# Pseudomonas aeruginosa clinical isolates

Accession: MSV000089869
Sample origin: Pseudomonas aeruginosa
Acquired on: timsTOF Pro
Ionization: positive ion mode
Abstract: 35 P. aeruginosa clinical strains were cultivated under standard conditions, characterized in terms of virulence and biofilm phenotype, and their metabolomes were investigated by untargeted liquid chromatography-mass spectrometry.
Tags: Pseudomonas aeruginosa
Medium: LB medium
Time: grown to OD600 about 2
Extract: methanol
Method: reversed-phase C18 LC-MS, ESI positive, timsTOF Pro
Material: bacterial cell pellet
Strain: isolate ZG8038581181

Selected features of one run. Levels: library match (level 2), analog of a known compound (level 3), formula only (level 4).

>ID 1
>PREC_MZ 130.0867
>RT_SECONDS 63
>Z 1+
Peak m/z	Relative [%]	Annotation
130.0866	10.3	C6H12NO2+ precursor
113.1167	2.5
112.1129	23.4
112.0066	2.0
98.9857	1.6
97.9892	2.1
85.0842	3.0
84.9591	2.6
84.0803	100.0	C5H10N+ loss of CH2O2
72.0801	12.9	C4H10N+ loss of C2H2O2
70.9786	3.6
69.9819	5.6
68.0154	4.2
67.0528	3.5
67.0177	3.0
58.0651	3.0
56.0487	5.1	C3H6N+ loss of C3H6O2
55.0539	1.8
Annotation: C6H12NO2+; most likely C6H11NO2 as [M+H]+. No structure assigned. Likely class: Carboxylic acids and derivatives. Estimated probability 0.99.
Possible structures for C6H11NO2 [M+H]+ (probability): 28% Pipecolic acid, O=C(O)C1CCCCN1; 72% not listed

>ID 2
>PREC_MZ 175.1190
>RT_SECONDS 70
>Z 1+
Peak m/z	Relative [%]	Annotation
175.1210	8.8	C6H15N4O2+ precursor
159.0793	2.8
141.0636	2.3
131.0997	4.7
130.0962	9.8
116.0711	16.8	C5H10NO2+ loss of CH5N3
114.0555	1.6
113.0717	23.0
112.0872	1.6	C5H10N3+ loss of CH5NO2
84.0834	2.5
72.0792	7.8
70.0646	100.0	C4H8N+
69.0332	2.0
68.0486	3.5
60.0566	5.8
58.0636	2.7
57.0324	2.8
55.0536	1.8
Annotation: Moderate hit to Arginine, N=C(N)NCCCC(N)C(=O)O; C6H14N4O2 as [M+H]+. The formula is firmer than the structure. Belongs to Carboxylic acids and derivatives.

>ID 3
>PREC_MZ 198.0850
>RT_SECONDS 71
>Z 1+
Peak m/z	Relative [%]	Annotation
198.0844	42.2	C6H13N3NaO3+ precursor
181.0587	21.2	C6H10N2NaO3+ loss of NH3
180.0752	4.5	C6H11N3NaO2+ loss of H2O
179.0881	4.4
155.0788	5.9	C5H12N2NaO2+ loss of HNCO
154.0660	6.2
153.0639	100.0	C5H10N2NaO2+ loss of CH3NO
139.0621	4.1
139.0475	4.1	C4H8N2NaO2+ loss of C2H5NO
138.0531	37.6	C5H9NNaO2+ loss of CH4N2O
129.0732	4.6
120.0555	4.3	C6H6N3+ loss of H7NaO3
109.0753	4.4	C6H9N2+ loss of H4NNaO3
102.0556	4.7	C4H8NO2+ from *CCC(N)C(=O)O
82.9450	28.1
81.0450	5.2	C4H5N2+
80.9471	40.5
56.0488	4.3	C3H6N+
Annotation: C6H13N3O3, seen as [M+Na]+; assigned to Citrulline, NC(=O)NCCCC(N)C(=O)O. Likely class: Carboxylic acids and derivatives. Estimated probability 0.91.
Possible structures for C6H13N3O3 [M+Na]+ (probability): 91% Citrulline, NC(=O)NCCCC(N)C(=O)O; 9% not listed

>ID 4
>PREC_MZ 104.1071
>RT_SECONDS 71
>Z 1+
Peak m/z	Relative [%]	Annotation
104.1071	100.0	C5H14NO+ precursor
88.0752	0.6
86.0988	0.7
69.0320	1.1
61.0840	1.0
60.0805	46.0	C3H10N+ protonated trimethylamine
59.0726	3.7
58.0648	38.2	C3H8N+ dimethyliminium
56.0505	0.5
45.0323	3.1
Annotation: C5H14NO, seen as [M]+; assigned to Choline, C[N+](C)(C)CCO. Likely class: Organonitrogen compounds. Estimated probability 0.91.
Possible structures for C5H14NO [M]+ (probability): 91% Choline, C[N+](C)(C)CCO; 9% not listed

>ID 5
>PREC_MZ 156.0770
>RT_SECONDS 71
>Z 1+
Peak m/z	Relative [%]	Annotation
111.0741	4.8
110.0712	100.0	C5H8N3+ histidine immonium
95.0605	9.1	C5H7N2+ loss of CH3NO2
94.0489	1.8
93.0444	7.3	C5H5N2+ loss of CH5NO2
85.0786	1.5
83.0602	16.9	C4H7N2+ from *Cc1c[nH]cn1
82.0522	23.0
81.0443	12.1	C4H5N2+ from *Cc1c[nH]cn1
68.0487	1.7	C4H6N+ loss of C2H4N2O2
66.0324	3.4
56.0492	7.1	C3H6N+
55.0417	1.3
54.0327	2.4
Annotation: C6H9N3O2, seen as [M+H]+. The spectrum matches histidine, OC(=O)C(N)Cc1c[nH]cn1 (MSI level 2). (Organic acids and derivatives / Carboxylic acids and derivatives)

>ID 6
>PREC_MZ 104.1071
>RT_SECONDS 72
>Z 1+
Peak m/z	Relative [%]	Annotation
104.1072	100.0	C5H14NO+ precursor
87.0441	1.0
61.0843	1.0
60.0804	39.8	C3H10N+ protonated trimethylamine
59.0719	2.2
58.0649	20.0	C3H8N+ dimethyliminium
57.0528	0.6
56.0488	1.5
45.0325	3.0
Annotation: C5H14NO, seen as [M]+; assigned to Choline, C[N+](C)(C)CCO. Likely class: Organonitrogen compounds. Estimated probability 0.93.
Possible structures for C5H14NO [M]+ (probability): 93% Choline, C[N+](C)(C)CCO; 7% not listed

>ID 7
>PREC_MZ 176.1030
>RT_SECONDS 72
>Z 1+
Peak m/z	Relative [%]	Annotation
160.0787	1.4
159.0768	15.0	C6H11N2O3+ loss of NH3
116.0707	9.8	C5H10NO2+ from *CCCC(N)C(=O)O
115.0863	3.3	C5H11N2O+ loss of CH3NO2
114.0750	1.1
114.0553	8.0	C5H8NO2+ loss of CH6N2O
113.0711	61.0	C5H9N2O+ loss of CH5NO2
98.0610	1.1
96.0437	1.1	C5H6NO+ loss of CH8N2O2
86.0596	2.1	C4H8NO+ loss of C2H6N2O2
71.0678	2.2
70.0645	100.0	C4H8N+
68.0489	2.2
Annotation: Putatively Citrulline (C6H13N3O3, [M+H]+): NC(=O)NCCCC(N)C(=O)O. (Carboxylic acids and derivatives)

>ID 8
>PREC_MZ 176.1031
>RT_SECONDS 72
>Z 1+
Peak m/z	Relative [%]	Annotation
159.0768	21.2	C6H11N2O3+ loss of NH3
116.0708	8.6	C5H10NO2+ from *CCCC(N)C(=O)O
115.0875	3.2	C5H11N2O+ loss of CH3NO2
114.0739	2.7
114.0557	8.8	C5H8NO2+ loss of CH6N2O
113.0713	63.2	C5H9N2O+ loss of CH5NO2
96.0456	1.2
71.0684	3.6
70.0646	100.0	C4H8N+
68.0490	1.4
Annotation: Level 2: Citrulline | C6H13N3O3 | [M+H]+ | NC(=O)NCCCC(N)C(=O)O. (Organic acids and derivatives > Carboxylic acids and derivatives)

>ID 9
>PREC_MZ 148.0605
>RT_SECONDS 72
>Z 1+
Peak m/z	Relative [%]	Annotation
130.0873	1.2
130.0499	4.0	C5H8NO3+ loss of H2O
102.0549	13.7	C4H8NO2+ loss of CH2O2
85.0838	1.9
85.0475	4.0
85.0281	2.9	C4H5O2+ loss of CH5NO2
84.0803	21.1
84.0439	100.0	C4H6NO+ loss of CH2O2 + H2O
56.0491	9.4	C3H6N+ loss of C2H4O4
Annotation: [M+H]+, C5H9NO4, NC(CCC(=O)O)C(=O)O, glutamic acid [level 2]. Belongs to Carboxylic acids and derivatives.

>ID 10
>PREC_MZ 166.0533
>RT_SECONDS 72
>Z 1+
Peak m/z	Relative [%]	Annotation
150.0272	1.0
149.0274	12.3	C5H9O3S+ loss of NH3
103.0565	1.6
102.0549	33.8	C4H8NO2+ from *CCC(N)C(=O)O
88.0382	1.2
85.0279	2.6	C4H5O2+ loss of CH7NOS
84.0435	4.0
75.0254	6.9
74.0598	7.2	C3H8NO+ loss of C2H4O2S
74.0231	100.0	C2H4NO2+ loss of C3H8OS
70.0642	1.0
65.0047	1.4	CH5OS+
61.0098	1.7	C2H5S+
58.9985	1.4
57.0537	2.4
57.0331	1.9	C3H5O+
57.0211	1.3
56.0491	54.8	C3H6N+
Annotation: [M+H]+, C5H11NO3S, C[S+]([O-])CCC(N)C(=O)O, Methionine sulfoxide [level 2] No standard was run, so an isomer is possible. Compound class: Carboxylic acids and derivatives.

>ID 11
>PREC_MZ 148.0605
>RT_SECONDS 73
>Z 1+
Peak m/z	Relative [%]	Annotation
130.0860	1.8
130.0503	3.3	C5H8NO3+ loss of H2O
102.0549	15.0	C4H8NO2+ loss of CH2O2
85.0834	1.8
85.0479	2.4
85.0274	2.8
84.0799	25.5
84.0439	100.0	C4H6NO+ loss of CH2O2 + H2O
67.0536	1.3
56.0490	10.8	C3H6N+ loss of C2H4O4
Annotation: Neutral formula C5H9NO4 ([M+H]+); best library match glutamic acid, SMILES O=C(O)CCC(N)C(=O)O. Class: Organic acids and derivatives > Carboxylic acids and derivatives.

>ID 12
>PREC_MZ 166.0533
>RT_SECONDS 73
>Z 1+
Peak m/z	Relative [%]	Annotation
166.0549	1.9	C5H12NO3S+ precursor
149.0267	7.3	C5H9O3S+ loss of NH3
131.0158	1.5
121.0322	5.0	C4H9O2S+ loss of CH3NO
102.0555	27.4	C4H8NO2+ from *CCC(N)C(=O)O
85.0290	2.3	C4H5O2+ loss of CH7NOS
84.0810	1.9
84.0440	6.4	C4H6NO+ loss of CH6O2S
75.0261	18.6
74.0598	6.4	C3H8NO+ loss of C2H4O2S
74.0231	100.0	C2H4NO2+ loss of C3H8OS
70.0641	2.6
65.0055	4.0	CH5OS+
62.9898	3.0	CH3OS+
57.0518	1.5
57.0201	2.2
56.0488	56.1	C3H6N+
46.0277	2.3
Annotation: Neutral formula C5H11NO3S ([M+H]+); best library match Methionine sulfoxide, SMILES C[S+]([O-])CCC(N)C(=O)O. Compound class: Carboxylic acids and derivatives.

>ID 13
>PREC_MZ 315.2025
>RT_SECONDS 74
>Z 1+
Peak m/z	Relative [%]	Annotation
315.2032	6.4	C14H27N4O4+ precursor
245.1686	4.3
244.1645	31.9
226.1557	5.8	C11H20N3O2+ loss of C3H7NO2
209.1291	4.3	C11H17N2O2+
187.1082	25.6	C8H15N2O3+
169.0972	4.5	C8H13N2O2+
165.1394	4.8	C10H17N2+
147.1122	21.6	C6H15N2O2+
141.1019	15.7	C7H13N2O+
141.0723	4.1
140.0681	77.7
130.0870	7.1	C6H12NO2+
129.1022	14.7	C6H13N2O+
101.1073	9.8	C5H13N2+
84.0803	67.2	C5H10N+
70.0646	100.0	C4H8N+
56.0492	7.9	C3H6N+
Annotation: alanylprolyllysine, CC(N)C(=O)N1CCCC1C(=O)NC(CCCCN)C(=O)O or a close isomer (C14H26N4O4, [M+H]+). Likely class: Polypeptides. Estimated probability 0.93.
Possible structures for C14H26N4O4 [M+H]+ (probability): 43% alanylprolyllysine, CC(N)C(=O)N1CCCC1C(=O)NC(CCCCN)C(=O)O; 9% Lys-Pro-Ala, CC(NC(=O)C1CCCN1C(=O)C(N)CCCCN)C(=O)O; 48% not listed

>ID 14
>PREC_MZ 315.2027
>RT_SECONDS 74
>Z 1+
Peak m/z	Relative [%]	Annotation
315.2030	7.7	C14H27N4O4+ precursor
257.1476	3.8
245.1693	3.5
244.1661	41.0	C11H22N3O3+ loss of C3H5NO
226.1569	6.4
188.1135	4.5
187.1075	28.7	C8H15N2O3+
169.0978	8.1	C8H13N2O2+
147.1124	18.2	C6H15N2O2+
141.1025	18.1	C7H13N2O+
141.0700	5.1
140.0680	70.2
130.0862	7.5	C6H12NO2+
129.1031	7.6	C6H13N2O+
101.1065	6.6	C5H13N2+
96.0783	10.6
84.0804	73.9	C5H10N+
70.0647	100.0	C4H8N+
Annotation: alanylprolyllysine, CC(N)C(=O)N1CCCC1C(=O)NC(CCCCN)C(=O)O or a close isomer (C14H26N4O4, [M+H]+). Likely class: Polypeptides. Estimated probability 0.94.
Possible structures for C14H26N4O4 [M+H]+ (probability): 43% alanylprolyllysine, CC(N)C(=O)N1CCCC1C(=O)NC(CCCCN)C(=O)O; 9% Lys-Pro-Ala, CC(NC(=O)C1CCCN1C(=O)C(N)CCCCN)C(=O)O; 48% not listed

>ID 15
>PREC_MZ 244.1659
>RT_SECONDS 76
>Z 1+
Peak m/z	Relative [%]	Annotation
227.1052	5.3
209.0929	25.2
186.0953	5.0
185.0931	17.4	C8H13N2O3+ loss of C3H9N
167.0818	10.8	C8H11N2O2+ loss of C3H11NO
156.0759	5.0	C6H10N3O2+ loss of C5H12O
147.0789	8.2
139.0871	6.7	C7H11N2O+
130.0875	6.3
129.1022	6.1	C6H13N2O+
116.0699	4.7	C5H10NO2+
110.0712	5.9	C5H8N3+
101.1089	6.2
85.0848	4.8
84.0805	55.2	C5H10N+
71.0684	5.3
70.0646	100.0	C4H8N+
56.0492	10.3	C3H6N+
Annotation: Ion formula C11H22N3O3+; adduct and structure open. Likely class: Carboxylic acids and derivatives. Possibly formed in the source. Estimated probability 1.00.

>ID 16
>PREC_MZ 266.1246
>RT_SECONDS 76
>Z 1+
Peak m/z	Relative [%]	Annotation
266.1237	9.5	C11H16N5O3+ precursor
250.1007	8.9
249.0971	27.1
222.1063	10.4
221.1027	41.0	C10H13N4O2+ loss of CH3NO
220.1202	10.7	C10H14N5O+ loss of CH2O2
204.0753	10.2
176.0822	20.9	C9H10N3O+ loss of C2H6N2O2
166.0588	9.1
110.0713	100.0	C5H8N3+
102.0539	8.4
95.0619	9.0
93.0450	18.7	C5H5N2+
84.0438	33.2	C4H6NO+
83.0605	15.4	C4H7N2+
81.0450	15.2	C4H5N2+
74.0592	9.0	C3H8NO+
56.0494	9.8	C3H6N+
Annotation: C11H16N5O3+; most likely C11H15N5O3 as [M+H]+. No structure assigned. Likely class: Carboxylic acids and derivatives. Estimated probability 0.83.
Possible structures (probability): 16% NC(=O)CCC1NC(=O)C(Cc2cnc[nH]2)NC1=O as [M+H]+ (in silico); 6% NC(=O)C(Cc1cnc[nH]1)NC(=O)C1CCC(=O)N1 as [M+H]+; 3% glutaminylhistidine, NC(=O)CCC(N)C(=O)NC(Cc1cnc[nH]1)C(=O)O as [M+H-H2O]+; 75% not listed

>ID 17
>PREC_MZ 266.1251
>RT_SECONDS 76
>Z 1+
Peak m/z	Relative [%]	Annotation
249.0981	48.3	C11H13N4O3+ loss of NH3
231.0867	9.1
221.1039	73.8	C10H13N4O2+ loss of CH3NO
220.1199	9.5	C10H14N5O+ loss of CH2O2
204.0761	12.2	C10H10N3O2+ loss of CH6N2O
176.0822	39.2	C9H10N3O+ loss of C2H6N2O2
166.0620	20.1	C7H8N3O2+
148.0872	12.4	C8H10N3+
122.0712	11.9	C6H8N3+
111.0747	8.5
110.0716	100.0	C5H8N3+
93.0443	26.4	C5H5N2+
84.0797	11.8
84.0445	21.2	C4H6NO+
83.0600	22.6	C4H7N2+
82.0528	19.5
81.0439	13.6	C4H5N2+
56.0493	21.1	C3H6N+
Annotation: C11H16N5O3+; most likely C11H15N5O3 as [M+H]+. No structure assigned. Likely class: Carboxylic acids and derivatives. Estimated probability 0.83.
Possible structures (probability): 16% NC(=O)CCC1NC(=O)C(Cc2cnc[nH]2)NC1=O as [M+H]+ (in silico); 6% NC(=O)C(Cc1cnc[nH]1)NC(=O)C1CCC(=O)N1 as [M+H]+; 3% glutaminylhistidine, NC(=O)CCC(N)C(=O)NC(Cc1cnc[nH]1)C(=O)O as [M+H-H2O]+; 75% not listed

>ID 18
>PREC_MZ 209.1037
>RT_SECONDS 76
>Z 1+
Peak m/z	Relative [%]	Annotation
209.1033	38.2	C9H13N4O2+ precursor
192.0771	9.4	C9H10N3O2+ loss of NH3
181.1085	41.7	C8H13N4O+ loss of CO
166.0617	22.9	C7H8N3O2+ loss of C2H5N
140.0679	6.1
138.0681	5.1
137.0894	5.8
136.0867	42.1	C7H10N3+ loss of C2H3NO2
110.0717	100.0	C5H8N3+ loss of C4H5NO2
109.0640	9.5	C7H9O+
95.0621	7.8
93.0441	11.9	C5H5N2+
84.0818	5.7
83.0596	46.1	C4H7N2+
82.0523	64.5
81.0443	37.5	C4H5N2+
70.0651	15.1	C4H8N+
56.0492	9.6	C3H6N+
Annotation: C9H13N4O2+; most likely C9H12N4O2 as [M+H]+. No structure assigned. Likely class: Carboxylic acids and derivatives. Estimated probability 0.92.
Possible structures for C9H12N4O2 [M+H]+ (probability): 15% 3-(1H-imidazol-5-ylmethyl)-6-methylpiperazine-2,5-dione, CC1NC(=O)C(Cc2cnc[nH]2)NC1=O (in silico); 3% CC1N=C(C(N)Cc2cnc[nH]2)OC1=O (in silico); 82% not listed

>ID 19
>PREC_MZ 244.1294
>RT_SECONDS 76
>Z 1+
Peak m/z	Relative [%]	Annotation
244.1311	6.6	C10H18N3O4+ precursor
227.1035	5.8	C10H15N2O4+ loss of NH3
209.0923	6.6	C10H13N2O3+ loss of H2O + NH3
185.0926	9.9	C8H13N2O3+ loss of C2H5NO
167.0820	3.2
147.0771	26.7	C5H11N2O3+ loss of C5H7NO
139.0866	5.0	C7H11N2O+
130.0504	13.2	C5H8NO3+
116.0704	2.6
115.0865	3.1
112.0751	2.3
98.0600	2.1
85.0390	2.0
84.0805	25.2	C5H10N+
84.0451	2.2
71.0678	3.3
70.0648	100.0	C4H8N+
56.0491	2.6
Annotation: Ion formula C10H18N3O4+; adduct and structure open. Likely class: Carboxylic acids and derivatives. Possibly formed in the source. Estimated probability 1.00.

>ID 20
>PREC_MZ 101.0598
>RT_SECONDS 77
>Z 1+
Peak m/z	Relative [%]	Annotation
101.0586	12.1	C5H9O2+ precursor
83.0492	17.0	C5H7O+ loss of H2O
82.0640	4.4
74.0234	2.3
72.0810	6.8
67.0556	4.4
59.0488	55.9	C3H7O+ loss of C2H2O
58.9958	3.0
57.0548	2.8
56.0492	37.5
55.0535	100.0	C4H7+ loss of CH2O2
53.0394	4.4	C4H5+ loss of CH4O2
Annotation: C5H9O2+; most likely C5H8O2 as [M+H]+. No structure assigned. Estimated probability 0.98.
Possible structures for C5H8O2 [M+H]+ (probability): 44% 5-valerolactone, O=C1CCCCO1; 5% Gamma-Valerolactone, CC1CCC(=O)O1; 51% not listed

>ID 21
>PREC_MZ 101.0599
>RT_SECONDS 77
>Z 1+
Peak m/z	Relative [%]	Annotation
101.0599	17.0	C5H9O2+ precursor
84.0797	2.0
83.0489	16.6	C5H7O+ loss of H2O
82.0660	1.3
74.0244	2.0
73.0835	1.9
73.0653	2.3
72.0798	10.1
72.0446	1.3
60.9879	1.8
60.0519	2.3
59.0489	47.6	C3H7O+ loss of C2H2O
58.0370	1.2
57.0526	5.8
57.0333	4.1	C3H5O+ loss of C2H4O
56.0488	43.1
56.0202	3.1
55.0538	100.0	C4H7+ loss of CH2O2
Annotation: C5H9O2+; most likely C5H8O2 as [M+H]+. No structure assigned. Estimated probability 0.98.
Possible structures for C5H8O2 [M+H]+ (probability): 49% 5-valerolactone, O=C1CCCCO1; 5% 4-pentenoic acid, C=CCCC(=O)O; 5% Gamma-Valerolactone, CC1CCC(=O)O1; 3% Glutaraldehyde, O=CCCCC=O; 38% not listed

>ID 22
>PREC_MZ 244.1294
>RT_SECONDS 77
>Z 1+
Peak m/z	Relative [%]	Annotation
244.1307	6.4	C10H18N3O4+ precursor
227.1051	3.2
209.0923	3.4
185.0921	11.0	C8H13N2O3+ loss of C2H5NO
167.0818	1.8
157.0976	1.7
147.0767	23.8	C5H11N2O3+ loss of C5H7NO
139.0872	3.3
130.0501	15.0	C5H8NO3+
129.1027	1.9
116.0722	1.7
115.0874	2.3
110.0715	2.6
98.0627	2.5
84.0802	13.3	C5H10N+
84.0450	5.4	C4H6NO+
71.0683	3.0
70.0646	100.0	C4H8N+
Annotation: Ion formula C10H18N3O4+; adduct and structure open. Likely class: Carboxylic acids and derivatives. Possibly formed in the source. Estimated probability 1.00.

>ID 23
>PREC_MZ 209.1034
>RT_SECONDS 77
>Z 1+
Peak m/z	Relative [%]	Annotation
209.1048	27.0	C9H13N4O2+ precursor
192.0770	6.8	C9H10N3O2+ loss of NH3
181.1087	28.9	C8H13N4O+ loss of CO
166.0620	11.5	C7H8N3O2+ loss of C2H5N
164.0823	12.7	C8H10N3O+ loss of CH3NO
138.0672	2.8
136.0867	31.9	C7H10N3+ loss of C2H3NO2
111.0742	6.9
110.0714	100.0	C5H8N3+ loss of C4H5NO2
95.0596	9.9	C5H7N2+
93.0445	11.2	C5H5N2+
84.0798	2.7
83.0596	18.2	C4H7N2+
82.0519	46.0
81.0442	27.9	C4H5N2+
70.0649	7.3	C4H8N+
56.0479	2.6
55.0405	7.1
Annotation: C9H13N4O2+; most likely C9H12N4O2 as [M+H]+. No structure assigned. Likely class: Carboxylic acids and derivatives. Estimated probability 0.93.
Possible structures for C9H12N4O2 [M+H]+ (probability): 15% 3-(1H-imidazol-5-ylmethyl)-6-methylpiperazine-2,5-dione, CC1NC(=O)C(Cc2cnc[nH]2)NC1=O (in silico); 3% CC1N=C(C(N)Cc2cnc[nH]2)OC1=O (in silico); 82% not listed

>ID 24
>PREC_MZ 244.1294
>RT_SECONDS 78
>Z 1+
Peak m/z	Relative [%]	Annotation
244.1298	4.3	C10H18N3O4+ precursor
227.1025	2.3
209.0922	1.8
185.0923	3.8
167.0817	1.9
148.0809	1.3
147.1138	1.3
147.0766	26.4	C5H11N2O3+ loss of C5H7NO
130.0508	13.1	C5H8NO3+
129.1022	1.2
116.0713	1.1
115.0865	2.1
101.0722	1.7
84.0800	8.1	C5H10N+
84.0440	2.1
71.0684	3.1
70.0646	100.0	C4H8N+
Annotation: Ion formula C10H18N3O4+; adduct and structure open. Likely class: Carboxylic acids and derivatives. Possibly formed in the source. Estimated probability 1.00.

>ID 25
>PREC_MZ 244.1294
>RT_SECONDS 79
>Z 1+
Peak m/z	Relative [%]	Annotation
244.1302	5.5	C10H18N3O4+ precursor
227.1050	2.9
209.0923	2.4
209.0555	1.7
185.0922	3.7
167.0817	1.5
157.0973	1.2
155.0817	1.2
148.0802	1.3
147.0770	22.3	C5H11N2O3+ loss of C5H7NO
131.0530	1.3
130.0504	13.1	C5H8NO3+
115.0854	1.2
101.0712	1.3
84.0805	7.8	C5H10N+
84.0439	4.6	C4H6NO+
71.0681	5.1
70.0646	100.0	C4H8N+
Annotation: Ion formula C10H18N3O4+; adduct and structure open. Likely class: Carboxylic acids and derivatives. Possibly formed in the source. Estimated probability 1.00.

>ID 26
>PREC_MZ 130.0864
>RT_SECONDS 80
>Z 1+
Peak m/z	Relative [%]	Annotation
130.0869	8.1	C6H12NO2+ precursor
114.0914	2.6
86.0968	10.1
85.0836	6.1
84.0805	100.0	C5H10N+ loss of CH2O2
84.0440	6.7
83.0596	5.3
72.0801	10.9
72.0446	1.5
70.0659	2.7	C4H8N+ loss of C2H4O2
69.0690	4.2	C5H9+ loss of CH3NO2
69.0371	1.4
67.0534	4.8	C5H7+ loss of CH5NO2
58.9518	1.4
57.0703	1.3
56.0490	13.9	C3H6N+ loss of C3H6O2
55.0535	1.4	C4H7+ loss of C2H5NO2
54.0335	1.5	C3H4N+ loss of C3H8O2
Annotation: Level 3: related to the [M+H]+ ion of Azepane-2-carboxylic acid, O=C(O)C1CCCCCN1, with -CH2 (-14.0157 Da). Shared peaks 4, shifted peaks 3. Ion C6H12NO2+, neutral C6H11NO2. The link is tentative.

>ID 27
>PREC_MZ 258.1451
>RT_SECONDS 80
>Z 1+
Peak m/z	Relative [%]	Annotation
258.1455	16.0	C11H20N3O4+ precursor
223.1080	5.5	C11H15N2O3+ loss of H2O + NH3
199.1083	7.2	C9H15N2O3+ loss of C2H5NO
195.1140	9.3
157.0976	14.5	C7H13N2O2+
155.0811	6.0	C7H11N2O2+
147.1128	26.5	C6H15N2O2+
140.0686	6.5
130.1056	7.8
130.0867	42.2	C6H12NO2+
129.1023	100.0	C6H13N2O+
102.0546	13.4	C4H8NO2+
101.1076	7.4	C5H13N2+
86.0956	8.2	C5H12N+
85.0839	5.6
84.0804	90.4	C5H10N+
84.0436	54.1	C4H6NO+
56.0493	10.5	C3H6N+
Annotation: Ion formula C11H20N3O4+; adduct and structure open. Likely class: Carboxylic acids and derivatives. Estimated probability 1.00.

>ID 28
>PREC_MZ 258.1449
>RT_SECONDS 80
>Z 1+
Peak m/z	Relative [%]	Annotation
258.1456	21.6	C11H20N3O4+ precursor
241.1179	7.1	C11H17N2O4+ loss of NH3
223.1085	4.7	C11H15N2O3+ loss of H2O + NH3
199.1080	4.5	C9H15N2O3+ loss of C2H5NO
195.1133	6.7	C10H15N2O2+ loss of CH5NO2
157.0974	10.8	C7H13N2O2+
147.1130	30.6	C6H15N2O2+
130.0865	40.2	C6H12NO2+
129.1024	75.6	C6H13N2O+
129.0662	3.8
111.0913	4.0	C6H11N2+
102.0553	15.5	C4H8NO2+
101.1079	5.0	C5H13N2+
86.0960	6.3	C5H12N+
85.0835	6.0
84.0802	100.0	C5H10N+
84.0439	55.2	C4H6NO+
56.0490	9.4	C3H6N+
Annotation: Ion formula C11H20N3O4+; adduct and structure open. Likely class: Carboxylic acids and derivatives. Estimated probability 1.00.

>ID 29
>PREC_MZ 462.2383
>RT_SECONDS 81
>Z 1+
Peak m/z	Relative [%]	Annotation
462.2379	46.8	C19H36N5O6S+ precursor
398.2400	25.2	C18H32N5O5+ loss of CH4OS
245.1684	11.1
244.1657	100.0	C11H22N3O3+
226.1554	7.3	C11H20N3O2+
219.0797	10.8
191.0857	29.9
147.1133	13.5	C6H15N2O2+
130.0867	5.7	C6H12NO2+
129.1035	7.0
127.0868	35.8	C6H11N2O+
99.0557	12.3	C4H7N2O+
84.0803	33.6	C5H10N+
84.0436	6.6	C4H6NO+
82.0651	7.4	C5H8N+
74.0605	4.4	C3H8NO+
70.0649	66.5	C4H8N+
56.0492	13.5	C3H6N+
Annotation: C19H36N5O6S+; most likely C19H35N5O6S as [M+H]+. No structure assigned. Likely class: Polypeptides. Estimated probability 0.94.
Possible structures for C19H35N5O6S [M+H]+ (probability): 13% CC(NC(=O)C(N)CCS(C)=O)C(=O)N1CCCC1C(=O)NC(CCCCN)C(=O)O (in silico); 87% not listed
